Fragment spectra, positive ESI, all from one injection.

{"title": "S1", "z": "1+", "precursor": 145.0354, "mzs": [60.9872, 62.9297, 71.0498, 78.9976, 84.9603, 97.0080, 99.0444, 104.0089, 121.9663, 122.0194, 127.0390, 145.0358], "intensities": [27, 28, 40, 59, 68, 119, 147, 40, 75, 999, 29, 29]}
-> Unassigned. Elutes at 66 s.

{"title": "S2", "z": "1+", "precursor": 405.1982, "mzs": [60.0451, 86.0969, 87.0558, 88.0399, 90.0554, 124.0396, 128.1071, 170.0447, 173.1284, 187.0709, 201.1234, 205.0818, 316.1495, 381.9512], "intensities": [187, 793, 184, 112, 74, 103, 99, 61, 999, 64, 362, 409, 141, 60], "annotation": ["C2H6NO+", "C5H12N+", "C3H7N2O+", "C3H6NO2+", "C3H8NO2+", "C6H6NO2+", "C7H14NO+", "C7H8NO4+", "C8H17N2O2+", "", "C9H17N2O3+", "C7H13N2O5+", "", ""]}
-> Likely formula C16H28N4O8 ([M+H]+, ion C16H29N4O8+). Likely class: Polypeptides. (p = 1.00). Elutes at 63 s.
Possible structures for C16H28N4O8 [M+H]+ (probability): CC(C)CC(NC(=O)C(N)CO)C(=O)NC(CC(=O)O)C(=O)NC(C)C(=O)O (in silico): 0.17 | not listed: 0.83

{"title": "S3", "z": "1+", "precursor": 367.1498, "mzs": [118.0654, 130.0652, 132.0809, 144.0808, 146.0600, 156.0807, 168.0806, 170.0602, 188.0707, 229.0971, 276.1229, 331.1286, 332.1125, 349.1391], "intensities": [317, 361, 329, 528, 999, 447, 223, 207, 938, 882, 230, 265, 402, 858], "annotation": ["C8H8N+", "C9H8N+", "C9H10N+", "C10H10N+", "C9H8NO+", "C11H10N+", "C12H10N+", "C11H8NO+", "C11H10NO2+", "C13H13N2O2+", "C15H18NO4+ (C2H5NO3 lost)", "", "C17H18NO6+ (H2O + NH3 lost)", ""]}
-> Tentative: 1-beta-D-Glucopyranosyl-L-tryptophan (C17H22N2O7, [M+H]+), NC(Cc1cn(C2OC(CO)C(O)C(O)C2O)c2ccccc12)C(=O)O, or a close isomer. Belongs to Nucleoside and nucleotide analogues. Elutes at 72 s.

{"title": "S4", "z": "1+", "precursor": 220.1180, "mzs": [57.0706, 70.0294, 72.0450, 85.0653, 90.0554, 95.0496, 98.0241, 103.0757, 116.0344, 124.0758, 142.0864, 184.0969, 202.1074, 220.1178], "intensities": [61, 69, 98, 96, 999, 69, 129, 66, 155, 170, 71, 218, 344, 506], "annotation": ["C4H9+", "C3H4NO+", "C3H6NO+", "C5H9O+", "C3H8NO2+", "C6H7O+", "C4H4NO2+", "C5H11O2+ (piece *C(O)C(C)(C)CO)", "C4H6NO3+ (piece *C(=O)NCCC(=O)O)", "C7H10NO+ (C2H8O4 lost)", "C7H12NO2+ (C2H6O3 lost)", "C9H14NO3+ (2 H2O lost)", "C9H16NO4+ (H2O lost)", "C9H18NO5+ precursor"]}
-> pantothenic acid, C9H17NO5, [M+H]+, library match (level 2). SMILES CC(C)(CO)C(O)C(=O)NCCC(=O)O. Class: Organic oxygen compounds / Organooxygen compounds. Elutes at 50 s.

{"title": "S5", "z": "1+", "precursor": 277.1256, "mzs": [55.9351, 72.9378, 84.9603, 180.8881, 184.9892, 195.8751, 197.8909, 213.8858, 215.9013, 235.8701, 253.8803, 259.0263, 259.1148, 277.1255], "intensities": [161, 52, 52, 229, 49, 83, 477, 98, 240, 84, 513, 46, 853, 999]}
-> Unknown. Elutes at 58 s.

{"title": "S6", "z": "1+", "precursor": 384.1150, "mzs": [88.0221, 136.0618, 148.0616, 162.0774, 188.0565, 191.0483, 192.0515, 206.0670, 234.0617, 252.0724, 384.1143], "intensities": [59, 182, 53, 355, 118, 43, 174, 75, 113, 999, 272], "annotation": ["", "", "", "", "", "", "", "", "C8H12NO7+", "", "C14H18N5O8+ precursor"]}
-> Putatively S-N6-succinyladenosine (C14H17N5O8, [M+H]+): n1cn(C2OC(CO)C(O)C2O)c2ncnc(NC(CC(=O)O)C(=O)O)c12. (Nucleosides, nucleotides, and analogues / Purine nucleosides). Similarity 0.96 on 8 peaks. Elutes at 58 s.

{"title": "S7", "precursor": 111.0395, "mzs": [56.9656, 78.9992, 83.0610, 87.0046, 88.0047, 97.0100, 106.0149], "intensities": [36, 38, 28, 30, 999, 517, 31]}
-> No annotation. Elutes at 49 s.

{"title": "S8", "z": "1+", "precursor": 120.0810, "mzs": [53.0394, 56.0502, 74.0607, 78.9310, 78.9976, 91.0545, 92.0498, 93.0703, 95.0496, 97.0079, 102.0132, 102.0917, 103.0546, 120.0810], "intensities": [11, 14, 27, 22, 18, 42, 16, 97, 12, 69, 14, 49, 421, 999], "annotation": ["", "", "", "", "", "C7H7+ (CH3N lost)", "", "C7H9+ (HCN lost)", "", "", "", "", "C8H7+ (NH3 lost)", "C8H10N+ precursor"]}
-> Composition C8H10N+; not identified further. Likely class: Organonitrogen compounds. (p = 1.00). Elutes at 53 s.

{"title": "S9", "z": "1+", "precursor": 311.1236, "mzs": [84.0449, 91.0546, 95.0496, 119.0493, 123.0442, 130.0500, 136.0757, 147.0441, 165.0546, 182.0812, 202.0862, 248.0914, 294.0969, 311.1230], "intensities": [714, 142, 68, 314, 555, 125, 994, 228, 796, 999, 173, 109, 127, 239], "annotation": ["C4H6NO+", "C7H7+ benzyl/tropylium", "C6H7O+ (piece *c1ccc(O)cc1)", "C8H7O+", "C7H7O2+", "C5H8NO3+ (piece *C(=O)CCC(N)C(=O)O)", "C8H10NO+ tyrosine immonium", "C9H7O2+", "C9H9O3+ (piece *C(Cc1ccc(O)cc1)C(=O)O)", "C9H12NO3+ (piece *NC(Cc1ccc(O)cc1)C(=O)O)", "C12H12NO2+", "C13H14NO4+ (CH5NO2 lost)", "C14H16NO6+ (NH3 lost)", "C14H19N2O6+ precursor"]}
-> [M+H]+ of Glutamyltyrosine (C14H18N2O6); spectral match. NC(CCC(=O)NC(Cc1ccc(O)cc1)C(=O)O)C(=O)O. Belongs to Organic acids and derivatives / Carboxylic acids and derivatives. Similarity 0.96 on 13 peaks. Elutes at 47 s.

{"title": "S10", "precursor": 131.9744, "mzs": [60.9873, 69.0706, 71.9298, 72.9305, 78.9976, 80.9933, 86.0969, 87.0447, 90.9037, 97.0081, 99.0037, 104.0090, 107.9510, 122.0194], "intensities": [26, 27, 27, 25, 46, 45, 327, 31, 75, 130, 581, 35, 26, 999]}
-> Not annotated. Elutes at 68 s.

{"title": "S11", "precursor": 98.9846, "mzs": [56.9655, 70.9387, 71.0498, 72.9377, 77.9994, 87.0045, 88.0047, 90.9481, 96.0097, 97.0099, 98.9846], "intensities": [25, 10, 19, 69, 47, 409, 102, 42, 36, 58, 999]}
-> No annotation. Elutes at 57 s.

{"title": "S12", "z": "1+", "precursor": 248.0951, "mzs": [79.0548, 83.0497, 84.9601, 95.0494, 107.0495, 125.0597, 135.0443, 153.0548, 171.0649, 196.9319, 206.9167, 224.9271, 231.0685, 248.0956], "intensities": [388, 287, 103, 139, 999, 125, 280, 137, 306, 274, 111, 683, 821, 137], "annotation": ["C6H7+", "C5H7O+", "", "C6H7O+", "C7H7O+", "C7H9O2+", "C8H7O2+", "C8H9O3+ (C2H9NOS lost)", "C8H11O4+ (C2H7NS lost)", "", "", "", "C10H15O4S+ (NH3 lost)", "C10H18NO4S+ precursor"]}
-> Composition C10H18NO4S+; not identified further. (p = 0.99). Elutes at 65 s.

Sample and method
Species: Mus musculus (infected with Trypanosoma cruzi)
Acquired on: Q Exactive
Extract: methanol (100%)
Method: polar C18, positive mode, Q Exactive
Health: acute Chagas disease
Treatment: untreated
Material: blood plasma
Latitude and longitude as deposited: 35.19 N, 97.44 W
Project: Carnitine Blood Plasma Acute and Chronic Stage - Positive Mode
